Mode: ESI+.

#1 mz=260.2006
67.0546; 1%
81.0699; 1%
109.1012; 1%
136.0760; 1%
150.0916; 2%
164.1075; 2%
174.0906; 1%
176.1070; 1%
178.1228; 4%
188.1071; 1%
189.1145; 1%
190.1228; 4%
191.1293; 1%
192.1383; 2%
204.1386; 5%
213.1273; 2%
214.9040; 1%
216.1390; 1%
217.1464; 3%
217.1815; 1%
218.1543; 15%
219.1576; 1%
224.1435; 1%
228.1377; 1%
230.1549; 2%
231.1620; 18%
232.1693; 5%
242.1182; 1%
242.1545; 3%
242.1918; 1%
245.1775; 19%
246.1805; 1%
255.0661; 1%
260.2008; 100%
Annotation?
The ion is C17H26NO+. Estimated probability 1.00. RT 2.3 min.
Peak formulas, by exact mass: 81.0699 C6H9+ (C11H17NO lost); 150.0916 C9H12NO+ (C8H14 lost); 164.1075 C10H14NO+ (C7H12 lost); 176.1070 C11H14NO+ (C6H12 lost); 178.1228 C11H16NO+ (C6H10 lost); 190.1228 C12H16NO+ (C5H10 lost); 192.1383 C12H18NO+ (C5H8 lost); 204.1386 C13H18NO+ (C4H8 lost); 216.1390 C14H18NO+ (C3H8 lost); 217.1464 C14H19NO+•; 218.1543 C14H20NO+ (C3H6 lost); 230.1549 C15H20NO+ (C2H6 lost); 231.1620 C15H21NO+•; 232.1693 C15H22NO+ (C2H4 lost); 242.1918 C17H24N+ (H2O lost); 245.1775 C16H23NO+•; 260.2008 C17H26NO+ (precursor)

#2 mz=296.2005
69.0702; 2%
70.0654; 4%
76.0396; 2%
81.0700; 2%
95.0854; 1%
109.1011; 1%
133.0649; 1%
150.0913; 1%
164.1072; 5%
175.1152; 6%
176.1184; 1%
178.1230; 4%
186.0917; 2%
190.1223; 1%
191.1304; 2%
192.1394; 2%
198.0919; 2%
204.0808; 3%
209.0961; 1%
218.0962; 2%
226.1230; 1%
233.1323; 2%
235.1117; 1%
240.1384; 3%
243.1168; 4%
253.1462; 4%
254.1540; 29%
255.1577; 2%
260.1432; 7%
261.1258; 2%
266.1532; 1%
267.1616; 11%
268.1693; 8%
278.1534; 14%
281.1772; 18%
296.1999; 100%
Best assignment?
The ion is C20H26NO+. Estimated probability 0.99. RT 2.6 min.
Peak formulas, by exact mass: 69.0702 C5H9+; 70.0654 C4H8N+; 81.0700 C6H9+; 95.0854 C7H11+; 109.1011 C8H13+ (C12H13NO lost); 133.0649 C9H9O+ (C11H17N lost); 150.0913 C9H12NO+ (C11H14 lost); 164.1072 C10H14NO+ (C10H12 lost); 178.1230 C11H16NO+ (C9H10 lost); 186.0917 C12H12NO+ (C8H14 lost); 190.1223 C12H16NO+ (C8H10 lost); 192.1394 C12H18NO+ (C8H8 lost); 198.0919 C13H12NO+ (C7H14 lost); 209.0961 C15H13O+ (C5H13N lost); 226.1230 C15H16NO+ (C5H10 lost); 233.1323 C18H17+ (C2H9NO lost); 240.1384 C16H18NO+ (C4H8 lost); 253.1462 C17H19NO+•; 254.1540 C17H20NO+ (C3H6 lost); 266.1532 C18H20NO+ (C2H6 lost); 267.1616 C18H21NO+•; 268.1693 C18H22NO+ (C2H4 lost); 281.1772 C19H23NO+•; 296.1999 C20H26NO+ (precursor)

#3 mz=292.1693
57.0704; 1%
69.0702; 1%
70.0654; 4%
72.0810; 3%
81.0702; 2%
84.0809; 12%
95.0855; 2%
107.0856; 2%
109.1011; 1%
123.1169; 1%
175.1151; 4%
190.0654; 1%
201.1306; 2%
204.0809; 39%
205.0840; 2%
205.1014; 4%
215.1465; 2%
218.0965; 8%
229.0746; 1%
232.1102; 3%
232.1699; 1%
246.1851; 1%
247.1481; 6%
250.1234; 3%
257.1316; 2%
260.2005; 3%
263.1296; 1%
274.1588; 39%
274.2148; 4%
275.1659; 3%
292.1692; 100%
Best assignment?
C20H22NO+; most likely C20H21NO as [M+H]+. No structure assigned. Estimated probability 0.87. RT 2.5 min.
Peak formulas, by exact mass: 70.0654 C4H8N+; 72.0810 C4H10N+; 81.0702 C6H9+; 84.0809 C5H10N+; 95.0855 C7H11+ (C13H11NO lost); 107.0856 C8H11+ (C12H11NO lost); 204.0809 C15H10N+ (C5H12O lost); 205.1014 C16H13+ (C4H9NO lost); 218.0965 C16H12N+ (C4H10O lost); 247.1481 C19H19+ (CH3NO lost); 250.1234 C17H16NO+ (C3H6 lost); 257.1316 C20H17+ (H2O + NH3 lost); 274.1588 C20H20N+ (H2O lost); 292.1692 C20H22NO+ (precursor)
Structure candidates for C20H21NO [M+H]+, most likely first: Butinoline, OC(C#CCN1CCCC1)(c1ccccc1)c1ccccc1, p=50%; not listed, p=50%

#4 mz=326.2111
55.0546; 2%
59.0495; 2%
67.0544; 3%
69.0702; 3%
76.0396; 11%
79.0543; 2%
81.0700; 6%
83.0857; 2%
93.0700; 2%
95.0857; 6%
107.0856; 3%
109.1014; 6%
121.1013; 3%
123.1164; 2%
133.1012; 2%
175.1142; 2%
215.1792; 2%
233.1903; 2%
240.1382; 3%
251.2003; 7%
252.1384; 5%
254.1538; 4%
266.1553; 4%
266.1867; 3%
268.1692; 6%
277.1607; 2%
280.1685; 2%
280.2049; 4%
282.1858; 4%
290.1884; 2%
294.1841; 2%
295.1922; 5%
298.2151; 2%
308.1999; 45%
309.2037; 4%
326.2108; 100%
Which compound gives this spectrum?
The ion is C21H28NO2+. Estimated probability 1.00. RT 2.5 min.
Peak formulas, by exact mass: 55.0546 C4H7+; 59.0495 C3H7O+; 67.0544 C5H7+; 69.0702 C5H9+; 76.0396 C2H6NO2+; 81.0700 C6H9+; 83.0857 C6H11+; 93.0700 C7H9+; 95.0857 C7H11+; 107.0856 C8H11+; 109.1014 C8H13+; 121.1013 C9H13+; 123.1164 C9H15+; 233.1903 C16H25O+ (C5H3NO lost); 240.1382 C16H18NO+ (C5H10O lost); 252.1384 C17H18NO+ (C4H10O lost); 254.1538 C17H20NO+ (C4H8O lost); 266.1553 C18H20NO+ (C3H8O lost); 268.1692 C18H22NO+ (C3H6O lost); 280.1685 C19H22NO+ (C2H6O lost); 280.2049 C20H26N+ (CH2O2 lost); 282.1858 C19H24NO+ (C2H4O lost); 294.1841 C20H24NO+ (CH4O lost); 295.1922 C20H25NO+•; 308.1999 C21H26NO+ (H2O lost); 326.2108 C21H28NO2+ (precursor)

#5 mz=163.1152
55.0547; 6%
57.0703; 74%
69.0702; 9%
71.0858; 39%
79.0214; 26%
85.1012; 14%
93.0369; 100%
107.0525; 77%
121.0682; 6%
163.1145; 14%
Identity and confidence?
C8H19OS+; most likely C8H18OS as [M+H]+. No structure assigned. Estimated probability 0.99. RT 2.5 min.
Peak formulas, by exact mass: 55.0547 C4H7+ (C4H12OS lost); 57.0703 C4H9+ (C4H10OS lost); 69.0702 C5H9+ (C3H10OS lost); 71.0858 C5H11+ (C3H8OS lost); 79.0214 C2H7OS+ (C6H12 lost); 85.1012 C6H13+ (C2H6OS lost); 93.0369 C3H9OS+ (C5H10 lost); 107.0525 C4H11OS+ (C4H8 lost); 121.0682 C5H13OS+ (C3H6 lost); 163.1145 C8H19OS+ (precursor)

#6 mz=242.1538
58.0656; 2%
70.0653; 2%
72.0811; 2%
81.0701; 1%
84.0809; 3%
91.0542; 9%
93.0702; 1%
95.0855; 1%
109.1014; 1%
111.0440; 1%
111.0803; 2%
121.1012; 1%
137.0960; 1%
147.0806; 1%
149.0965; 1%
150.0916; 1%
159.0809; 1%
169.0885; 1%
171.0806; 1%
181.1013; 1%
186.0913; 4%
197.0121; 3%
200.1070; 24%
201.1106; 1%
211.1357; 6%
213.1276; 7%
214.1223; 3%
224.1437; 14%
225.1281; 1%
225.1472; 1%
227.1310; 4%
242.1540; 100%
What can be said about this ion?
The ion is C16H20NO+. Estimated probability 0.99. RT 2.1 min.
Peak formulas, by exact mass: 58.0656 C3H8N+ (C13H12O lost); 70.0653 C4H8N+ (C12H12O lost); 72.0811 C4H10N+ (C12H10O lost); 81.0701 C6H9+ (C10H11NO lost); 84.0809 C5H10N+ (C11H10O lost); 91.0542 C7H7+ (C9H13NO lost); 109.1014 C8H13+ (C8H7NO lost); 111.0803 C7H11O+ (C9H9N lost); 121.1012 C9H13+ (C7H7NO lost); 137.0960 C9H13O+ (C7H7N lost); 147.0806 C10H11O+ (C6H9N lost); 159.0809 C11H11O+ (C5H9N lost); 171.0806 C12H11O+ (C4H9N lost); 181.1013 C14H13+ (C2H7NO lost); 186.0913 C12H12NO+ (C4H8 lost); 200.1070 C13H14NO+ (C3H6 lost); 211.1357 C15H17N+•; 213.1276 C15H17O+ (CH3N lost); 214.1223 C14H16NO+ (C2H4 lost); 224.1437 C16H18N+ (H2O lost); 227.1310 C15H17NO+•; 242.1540 C16H20NO+ (precursor)

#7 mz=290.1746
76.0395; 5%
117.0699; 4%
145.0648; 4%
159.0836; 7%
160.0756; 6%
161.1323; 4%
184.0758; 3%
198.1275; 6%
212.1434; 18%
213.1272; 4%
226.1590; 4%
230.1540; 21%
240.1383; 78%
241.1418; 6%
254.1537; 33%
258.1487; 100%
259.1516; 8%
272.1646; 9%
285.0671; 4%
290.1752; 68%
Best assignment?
The ion is C17H24NO3+. Estimated probability 1.00. RT 2.1 min.
Peak formulas, by exact mass: 76.0395 C2H6NO2+; 117.0699 C9H9+ (C8H15NO3 lost); 160.0756 C10H10NO+ (C7H14O2 lost); 198.1275 C14H16N+ (C3H8O3 lost); 212.1434 C15H18N+ (C2H6O3 lost); 213.1272 C15H17O+ (C2H7NO2 lost); 226.1590 C16H20N+ (CH2O2 + H2O lost); 230.1540 C15H20NO+ (C2H4O2 lost); 240.1383 C16H18NO+ (CH6O2 lost); 254.1537 C17H20NO+ (2 H2O lost); 258.1487 C16H20NO2+ (CH4O lost); 272.1646 C17H22NO2+ (H2O lost); 290.1752 C17H24NO3+ (precursor)

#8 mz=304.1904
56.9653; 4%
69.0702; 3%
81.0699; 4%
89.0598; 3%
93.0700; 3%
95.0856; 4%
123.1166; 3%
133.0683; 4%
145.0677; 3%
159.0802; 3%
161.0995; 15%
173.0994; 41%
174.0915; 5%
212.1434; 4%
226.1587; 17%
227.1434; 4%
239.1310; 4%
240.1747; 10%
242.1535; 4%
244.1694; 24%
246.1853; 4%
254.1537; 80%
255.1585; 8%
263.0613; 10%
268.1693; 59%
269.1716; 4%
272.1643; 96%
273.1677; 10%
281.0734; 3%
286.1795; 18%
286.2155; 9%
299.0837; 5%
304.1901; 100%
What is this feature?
Tentative composition C18H26NO3+. Estimated probability 0.82. RT 2.3 min.
Peak formulas, by exact mass: 81.0699 C6H9+; 174.0915 C11H12NO+ (C7H14O2 lost); 212.1434 C15H18N+ (C3H8O3 lost); 226.1587 C16H20N+ (C2H6O3 lost); 240.1747 C17H22N+ (CH2O2 + H2O lost); 244.1694 C16H22NO+ (C2H4O2 lost); 246.1853 C16H24NO+ (C2H2O2 lost); 254.1537 C17H20NO+ (CH6O2 lost); 268.1693 C18H22NO+ (2 H2O lost); 272.1643 C17H22NO2+ (CH4O lost); 286.1795 C18H24NO2+ (H2O lost); 304.1901 C18H26NO3+ (precursor)

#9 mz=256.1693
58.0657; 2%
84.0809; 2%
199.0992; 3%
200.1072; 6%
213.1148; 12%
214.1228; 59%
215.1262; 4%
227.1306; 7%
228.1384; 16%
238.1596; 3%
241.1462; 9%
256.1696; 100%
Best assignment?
The ion is C17H22NO+. Estimated probability 1.00. RT 2.2 min.
Peak formulas, by exact mass: 58.0657 C3H8N+ (C14H14O lost); 200.1072 C13H14NO+ (C4H8 lost); 213.1148 C14H15NO+•; 214.1228 C14H16NO+ (C3H6 lost); 227.1306 C15H17NO+•; 228.1384 C15H18NO+ (C2H4 lost); 238.1596 C17H20N+ (H2O lost); 241.1462 C16H19NO+•; 256.1696 C17H22NO+ (precursor)

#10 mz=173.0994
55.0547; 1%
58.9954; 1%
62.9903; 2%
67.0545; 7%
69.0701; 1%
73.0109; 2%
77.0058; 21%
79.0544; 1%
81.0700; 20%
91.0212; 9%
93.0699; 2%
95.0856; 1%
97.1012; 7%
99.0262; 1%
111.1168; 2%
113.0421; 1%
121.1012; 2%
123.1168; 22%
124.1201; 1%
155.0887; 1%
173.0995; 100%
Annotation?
The ion is C9H17OS+. Estimated probability 0.99. RT 2.3 min.
Peak formulas, by exact mass: 55.0547 C4H7+ (C5H10OS lost); 62.9903 CH3OS+ (C8H14 lost); 67.0545 C5H7+ (C4H10OS lost); 69.0701 C5H9+ (C4H8OS lost); 73.0109 C3H5S+ (C6H12O lost); 77.0058 C2H5OS+ (C7H12 lost); 79.0544 C6H7+ (C3H10OS lost); 81.0700 C6H9+ (C3H8OS lost); 91.0212 C3H7OS+ (C6H10 lost); 93.0699 C7H9+ (C2H8OS lost); 95.0856 C7H11+ (C2H6OS lost); 97.1012 C7H13+ (C2H4OS lost); 111.1168 C8H15+ (CH2OS lost); 121.1012 C9H13+ (H4OS lost); 123.1168 C9H15+ (H2OS lost); 173.0995 C9H17OS+ (precursor)

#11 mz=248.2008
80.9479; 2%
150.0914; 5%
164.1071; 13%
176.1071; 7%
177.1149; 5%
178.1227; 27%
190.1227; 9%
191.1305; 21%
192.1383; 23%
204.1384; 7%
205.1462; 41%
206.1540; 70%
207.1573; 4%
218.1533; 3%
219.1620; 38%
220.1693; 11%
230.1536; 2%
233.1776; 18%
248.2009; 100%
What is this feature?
C16H26NO+; most likely C16H25NO as [M+H]+. No structure assigned. Estimated probability 0.89. RT 2.3 min.
Peak formulas, by exact mass: 150.0914 C9H12NO+ (C7H14 lost); 164.1071 C10H14NO+ (C6H12 lost); 176.1071 C11H14NO+ (C5H12 lost); 178.1227 C11H16NO+ (C5H10 lost); 190.1227 C12H16NO+ (C4H10 lost); 191.1305 C12H17NO+•; 192.1383 C12H18NO+ (C4H8 lost); 204.1384 C13H18NO+ (C3H8 lost); 205.1462 C13H19NO+•; 206.1540 C13H20NO+ (C3H6 lost); 219.1620 C14H21NO+•; 220.1693 C14H22NO+ (C2H4 lost); 233.1776 C15H23NO+•; 248.2009 C16H26NO+ (precursor)

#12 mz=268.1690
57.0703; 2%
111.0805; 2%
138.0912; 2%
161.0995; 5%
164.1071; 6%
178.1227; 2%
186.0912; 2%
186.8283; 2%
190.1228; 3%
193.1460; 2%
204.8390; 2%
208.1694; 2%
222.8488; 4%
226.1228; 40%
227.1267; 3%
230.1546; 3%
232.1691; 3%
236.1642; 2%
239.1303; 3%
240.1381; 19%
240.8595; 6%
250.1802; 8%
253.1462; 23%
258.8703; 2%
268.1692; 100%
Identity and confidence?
The ion is C18H22NO+. Estimated probability 0.98. RT 2.1 min.
Peak formulas, by exact mass: 57.0703 C4H9+; 111.0805 C7H11O+ (C11H11N lost); 138.0912 C8H12NO+ (C10H10 lost); 164.1071 C10H14NO+ (C8H8 lost); 178.1227 C11H16NO+ (C7H6 lost); 186.0912 C12H12NO+ (C6H10 lost); 190.1228 C12H16NO+ (C6H6 lost); 226.1228 C15H16NO+ (C3H6 lost); 230.1546 C15H20NO+ (C3H2 lost); 240.1381 C16H18NO+ (C2H4 lost); 253.1462 C17H19NO+•; 268.1692 C18H22NO+ (precursor)

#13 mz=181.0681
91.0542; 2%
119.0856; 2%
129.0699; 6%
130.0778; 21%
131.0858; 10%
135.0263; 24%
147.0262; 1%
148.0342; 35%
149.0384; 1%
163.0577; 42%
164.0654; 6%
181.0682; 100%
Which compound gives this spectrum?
The ion is C10H13OS+. Estimated probability 0.99. RT 2.3 min.
Peak formulas, by exact mass: 91.0542 C7H7+ (C3H6OS lost); 119.0856 C9H11+ (CH2OS lost); 129.0699 C10H9+ (H4OS lost); 130.0778 C10H10+•; 131.0858 C10H11+ (H2OS lost); 135.0263 C8H7S+ (C2H6O lost); 148.0342 C9H8S+•; 163.0577 C10H11S+ (H2O lost); 164.0654 C10H12S+•; 181.0682 C10H13OS+ (precursor)

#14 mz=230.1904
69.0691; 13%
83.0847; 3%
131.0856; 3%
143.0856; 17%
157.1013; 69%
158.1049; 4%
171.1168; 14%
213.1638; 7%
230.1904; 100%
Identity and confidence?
The ion is C16H24N+. Estimated probability 1.00. RT 2.5 min.
Peak formulas, by exact mass: 69.0691 C5H9+ (C11H15N lost); 131.0856 C10H11+ (C6H13N lost); 143.0856 C11H11+ (C5H13N lost); 157.1013 C12H13+ (C4H11N lost); 171.1168 C13H15+ (C3H9N lost); 213.1638 C16H21+ (NH3 lost); 230.1904 C16H24N+ (precursor)

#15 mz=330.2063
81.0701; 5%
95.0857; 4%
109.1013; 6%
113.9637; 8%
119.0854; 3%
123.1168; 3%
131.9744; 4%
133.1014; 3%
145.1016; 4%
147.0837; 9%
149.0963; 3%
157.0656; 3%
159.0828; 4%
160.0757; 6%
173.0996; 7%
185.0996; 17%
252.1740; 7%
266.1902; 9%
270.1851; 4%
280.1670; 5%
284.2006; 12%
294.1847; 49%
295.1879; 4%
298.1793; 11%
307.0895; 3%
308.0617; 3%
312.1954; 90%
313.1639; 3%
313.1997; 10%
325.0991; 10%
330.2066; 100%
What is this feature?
C20H28NO3+; most likely C20H27NO3 as [M+H]+. No structure assigned. Estimated probability 0.93. RT 2.4 min.
Peak formulas, by exact mass: 81.0701 C6H9+; 95.0857 C7H11+; 109.1013 C8H13+; 160.0757 C10H10NO+ (C10H18O2 lost); 252.1740 C18H22N+ (C2H6O3 lost); 266.1902 C19H24N+ (CH2O2 + H2O lost); 270.1851 C18H24NO+ (C2H4O2 lost); 284.2006 C19H26NO+ (CH2O2 lost); 294.1847 C20H24NO+ (2 H2O lost); 298.1793 C19H24NO2+ (CH4O lost); 312.1954 C20H26NO2+ (H2O lost); 330.2066 C20H28NO3+ (precursor)

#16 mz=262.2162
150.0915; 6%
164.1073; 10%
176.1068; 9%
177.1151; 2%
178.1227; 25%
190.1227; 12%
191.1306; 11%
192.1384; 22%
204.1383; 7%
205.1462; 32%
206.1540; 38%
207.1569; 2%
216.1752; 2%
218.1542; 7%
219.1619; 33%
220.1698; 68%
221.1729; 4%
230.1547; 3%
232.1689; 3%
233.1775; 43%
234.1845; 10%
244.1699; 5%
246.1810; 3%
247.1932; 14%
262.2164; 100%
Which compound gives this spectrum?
The ion is C17H28NO+. Estimated probability 0.98. RT 2.5 min.
Peak formulas, by exact mass: 150.0915 C9H12NO+ (C8H16 lost); 164.1073 C10H14NO+ (C7H14 lost); 176.1068 C11H14NO+ (C6H14 lost); 178.1227 C11H16NO+ (C6H12 lost); 190.1227 C12H16NO+ (C5H12 lost); 191.1306 C12H17NO+•; 192.1384 C12H18NO+ (C5H10 lost); 204.1383 C13H18NO+ (C4H10 lost); 205.1462 C13H19NO+•; 206.1540 C13H20NO+ (C4H8 lost); 218.1542 C14H20NO+ (C3H8 lost); 219.1619 C14H21NO+•; 220.1698 C14H22NO+ (C3H6 lost); 232.1689 C15H22NO+ (C2H6 lost); 233.1775 C15H23NO+•; 234.1845 C15H24NO+ (C2H4 lost); 247.1932 C16H25NO+•; 262.2164 C17H28NO+ (precursor)

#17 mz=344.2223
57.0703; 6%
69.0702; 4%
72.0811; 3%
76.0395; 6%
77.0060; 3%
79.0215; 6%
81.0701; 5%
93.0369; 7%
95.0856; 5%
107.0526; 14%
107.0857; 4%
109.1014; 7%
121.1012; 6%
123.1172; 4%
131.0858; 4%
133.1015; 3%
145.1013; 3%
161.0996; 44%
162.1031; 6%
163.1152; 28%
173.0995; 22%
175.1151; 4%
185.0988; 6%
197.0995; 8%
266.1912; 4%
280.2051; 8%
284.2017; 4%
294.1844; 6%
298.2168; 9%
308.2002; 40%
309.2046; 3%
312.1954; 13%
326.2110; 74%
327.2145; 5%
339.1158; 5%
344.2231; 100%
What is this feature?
C21H30NO3+; most likely C21H29NO3 as [M+H]+. No structure assigned. Estimated probability 0.93. RT 2.5 min.
Peak formulas, by exact mass: 57.0703 C4H9+; 69.0702 C5H9+; 72.0811 C4H10N+; 76.0395 C2H6NO2+; 81.0701 C6H9+; 95.0856 C7H11+; 107.0857 C8H11+; 109.1014 C8H13+; 121.1012 C9H13+; 123.1172 C9H15+; 131.0858 C10H11+; 133.1015 C10H13+; 266.1912 C19H24N+ (C2H6O3 lost); 280.2051 C20H26N+ (CH2O2 + H2O lost); 284.2017 C19H26NO+ (C2H4O2 lost); 294.1844 C20H24NO+ (CH6O2 lost); 298.2168 C20H28NO+ (CH2O2 lost); 308.2002 C21H26NO+ (2 H2O lost); 312.1954 C20H26NO2+ (CH4O lost); 326.2110 C21H28NO2+ (H2O lost); 344.2231 C21H30NO3+ (precursor)

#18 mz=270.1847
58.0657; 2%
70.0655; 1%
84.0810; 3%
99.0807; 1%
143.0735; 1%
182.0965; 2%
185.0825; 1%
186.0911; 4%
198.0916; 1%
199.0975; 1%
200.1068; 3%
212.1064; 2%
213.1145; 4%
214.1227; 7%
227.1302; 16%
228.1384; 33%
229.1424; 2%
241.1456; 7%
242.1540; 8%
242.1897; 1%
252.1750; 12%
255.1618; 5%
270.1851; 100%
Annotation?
The ion is C18H24NO+. Estimated probability 0.99. RT 2.4 min.
Peak formulas, by exact mass: 58.0657 C3H8N+; 84.0810 C5H10N+ (C13H14O lost); 182.0965 C13H12N+ (C5H12O lost); 186.0911 C12H12NO+ (C6H12 lost); 200.1068 C13H14NO+ (C5H10 lost); 212.1064 C14H14NO+ (C4H10 lost); 213.1145 C14H15NO+•; 214.1227 C14H16NO+ (C4H8 lost); 227.1302 C15H17NO+•; 228.1384 C15H18NO+ (C3H6 lost); 241.1456 C16H19NO+•; 242.1540 C16H20NO+ (C2H4 lost); 242.1897 C17H24N+ (CO lost); 252.1750 C18H22N+ (H2O lost); 255.1618 C17H21NO+•; 270.1851 C18H24NO+ (precursor)

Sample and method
Source given for the study: environmental samples
Instrument: Q Exactive
Preparation in this study: C18 reversed-phase UHPLC on a Thermo Q Exactive, positive-mode data-dependent LC-MS/MS.
This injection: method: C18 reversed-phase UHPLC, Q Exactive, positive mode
Title: EMP 500 Metabolomics
Keywords: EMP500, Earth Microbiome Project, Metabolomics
